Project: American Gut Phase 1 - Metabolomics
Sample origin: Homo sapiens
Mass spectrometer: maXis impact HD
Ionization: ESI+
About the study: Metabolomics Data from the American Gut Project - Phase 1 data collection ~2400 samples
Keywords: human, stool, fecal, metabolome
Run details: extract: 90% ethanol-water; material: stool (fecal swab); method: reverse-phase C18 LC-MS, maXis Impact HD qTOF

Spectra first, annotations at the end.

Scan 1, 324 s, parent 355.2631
355.2631=100 <C24H35O2+ (precursor)>, 337.2521=49 <C24H33O+ (loss of H2O)>, 261.1833=13, 247.1688=22 <C16H23O2+ (loss of C8H12)>, 215.1791=25 <C16H23+ (loss of C8H12O2)>
201.1644=14 <C15H21+ (loss of C9H14O2)>, 195.1381=14 <C12H19O2+ (loss of C12H16)>, 161.1319=18 <C12H17+ (loss of C12H18O2)>, 159.1165=22 <C12H15+ (loss of C12H20O2)>, 149.1317=19 <C11H17+>
147.1165=23 <C11H15+>, 135.1168=18 <C10H15+>, 133.1014=23 <C10H13+>, 119.0851=22 <C9H11+>
Scan 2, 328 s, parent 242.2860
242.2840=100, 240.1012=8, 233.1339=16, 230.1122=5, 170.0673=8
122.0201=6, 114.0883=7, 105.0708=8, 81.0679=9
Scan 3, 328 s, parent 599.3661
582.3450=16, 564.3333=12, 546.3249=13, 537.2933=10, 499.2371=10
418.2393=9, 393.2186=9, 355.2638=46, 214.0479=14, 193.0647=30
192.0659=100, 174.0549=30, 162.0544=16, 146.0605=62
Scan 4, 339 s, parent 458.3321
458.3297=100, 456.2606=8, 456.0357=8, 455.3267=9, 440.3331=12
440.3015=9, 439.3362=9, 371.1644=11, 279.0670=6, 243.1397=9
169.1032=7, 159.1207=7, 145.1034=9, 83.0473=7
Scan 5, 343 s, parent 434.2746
432.3180=13, 377.2226=18, 358.2313=18, 357.2274=80 <C19H33O6+ (loss of C2H7NO2)>, 297.2075=51 <C17H29O4+ (loss of C4H11NO4)>
237.1819=22, 177.1636=100 <C13H21+>, 135.1168=27 <C10H15+>, 121.1009=31 <C9H13+>, 109.0972=12
108.0913=10, 95.0861=20 <C7H11+>, 83.0856=11 <C6H11+>, 81.0715=16
Scan 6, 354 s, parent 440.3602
440.3563=29 <C22H50NO7+ (precursor)>, 424.3229=14, 423.3309=100 <C22H47O7+ (loss of NH3)>, 379.2093=8, 283.1747=39 <C12H27O7+ (loss of C10H23N)>
203.1780=11, 178.1701=12, 177.1643=27 <C13H21+>, 177.1105=15, 135.1177=10 <C10H15+>
133.0853=21 <C6H13O3+>, 109.1019=8 <C8H13+>, 107.0856=10 <C8H11+>, 89.0593=41 <C4H9O2+>
Scan 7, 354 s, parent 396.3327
380.8540=6, 380.3069=16, 379.3046=100 <C20H43O6+ (loss of NH3)>, 377.2733=8, 350.2693=6
253.0907=6, 239.1482=63 <C10H23O6+ (loss of C10H23N)>, 195.1232=23 <C8H19O5+>, 167.0615=10, 143.0822=9
133.0861=22 <C6H13O3+>, 131.0700=7 <C6H11O3+>, 120.0815=8, 89.0601=37 <C4H9O2+>
Scan 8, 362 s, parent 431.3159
431.3166=100 <C27H43O4+ (precursor)>, 429.3006=58, 415.3183=10, 414.3085=12, 413.3033=47 <C27H41O3+ (loss of H2O)>
411.2870=18, 355.2620=11 <C24H35O2+ (loss of C3H8O2)>, 273.2209=12 <C19H29O+ (loss of C8H14O3)>, 272.2094=12, 271.2048=69 <C19H27O+ (loss of C8H16O3)>
269.1902=15 <C19H25O+ (loss of C8H18O3)>, 253.1947=35 <C19H25+ (loss of C8H18O4)>, 173.1321=9 <C13H17+>, 147.1157=9
Scan 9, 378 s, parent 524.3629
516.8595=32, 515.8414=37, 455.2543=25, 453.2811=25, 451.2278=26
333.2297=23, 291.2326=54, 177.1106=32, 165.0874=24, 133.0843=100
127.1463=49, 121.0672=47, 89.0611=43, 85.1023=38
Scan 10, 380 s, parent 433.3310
433.3312=100 <C27H45O4+ (precursor)>, 416.3230=21, 415.3205=39 <C27H43O3+ (loss of H2O)>, 397.3012=8, 357.2808=14 <C24H37O2+ (loss of C3H8O2)>
274.2245=13, 273.2215=63 <C19H29O+ (loss of C8H16O3)>, 256.2174=8 <C19H28+•>, 255.2104=74 <C19H27+ (loss of C8H18O4)>, 187.1493=6 <C14H19+>
173.1317=7 <C13H17+>, 161.1358=12, 159.1163=6 <C12H15+>, 147.1176=10 <C11H15+>
Scan 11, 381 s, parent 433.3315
433.3307=100 <C27H45O4+ (precursor)>, 416.3188=9, 415.3213=35 <C27H43O3+ (loss of H2O)>, 357.2762=8, 274.2235=12
273.2204=46 <C19H29O+ (loss of C8H16O3)>, 256.2141=6, 255.2100=52 <C19H27+ (loss of C8H18O4)>, 173.1340=4, 161.1322=12 <C12H17+>
159.1187=4, 147.1172=5 <C11H15+>, 113.0594=4 <C6H9O2+>, 98.9865=5
Scan 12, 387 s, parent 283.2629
283.2638=22 <C18H35O2+ (precursor)>, 265.2512=100 <C18H33O+ (loss of H2O)>, 247.2401=77, 199.1684=22 <C12H23O2+ (loss of C6H12)>, 163.1505=37
153.1272=19 <C10H17O+ (loss of C8H18O)>, 149.1322=27 <C11H17+ (loss of C7H18O2)>, 143.1063=20 <C8H15O2+ (loss of C10H20)>, 135.1191=29, 109.1005=37 <C8H13+ (loss of C10H22O2)>
97.1029=49, 95.0863=17 <C7H11+ (loss of C11H24O2)>, 83.0858=31 <C6H11+>, 81.0703=34 <C6H9+>

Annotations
1 (355.2631): The ion is C24H35O2+. Class: Steroids and steroid derivatives.
2 (242.2860): No confident match or formula.
3 (599.3661): No annotation.
4 (458.3321): No annotation.
5 (434.2746): Likely formula C21H36O8 ([M+NH4]+, ion C21H40NO8+). Class: Carboxylic acids and derivatives.
Candidates for C21H36O8 [M+NH4]+, with the chance of each: [7-acetyloxy-4,4-bis(3-acetyloxypropyl)heptyl] acetate, CC(=O)OCCCC(CCCOC(C)=O)(CCCOC(C)=O)CCCOC(C)=O, p=7% | [(2S,3S,4R)-2,3,4-triacetyloxytridecyl] acetate, CCCCCCCCCC(OC(C)=O)C(OC(C)=O)C(COC(C)=O)OC(C)=O, p=5% | other, p=88%
6 (440.3602): Likely formula C22H46O7 ([M+NH4]+, ion C22H50NO7+). Class: Organooxygen compounds.
Candidates for C22H46O7 [M+NH4]+, with the chance of each: CCCCCCCCCCOCCOCCOCCOCCOCCOCCO, p=48% | CC(C)CCCCCCCOCCOCCOCCOCCOCCOCCO, p=5% | CCCCCC(CCC)COCCOCCOCCOCCOCCOCCO, p=5% | other, p=42%
7 (396.3327): Likely formula C20H42O6 ([M+NH4]+, ion C20H46NO6+). Class: Organooxygen compounds.
Candidates for C20H42O6 [M+NH4]+, with the chance of each: 2-[2-[2-[2-(2-decoxyethoxy)ethoxy]ethoxy]ethoxy]ethanol, CCCCCCCCCCOCCOCCOCCOCCOCCO, p=35% | CC(C)CCCCCCCOCCOCCOCCOCCOCCO, p=11% | CCCCCCC(C)CCOCCOCCOCCOCCOCCO, p=5% | CCCCC(C)CCCCOCCOCCOCCOCCOCCO, p=5% | CCCCCCCC(C)COCCOCCOCCOCCOCCO, p=5% | other, p=39%
8 (431.3159): The ion is C27H43O4+. Class: Steroids and steroid derivatives.
9 (524.3629): Unassigned.
10 (433.3310): The ion is C27H45O4+.
11 (433.3315): Likely formula C27H44O4 ([M+H]+, ion C27H45O4+).
12 (283.2629): The ion is C18H35O2+.
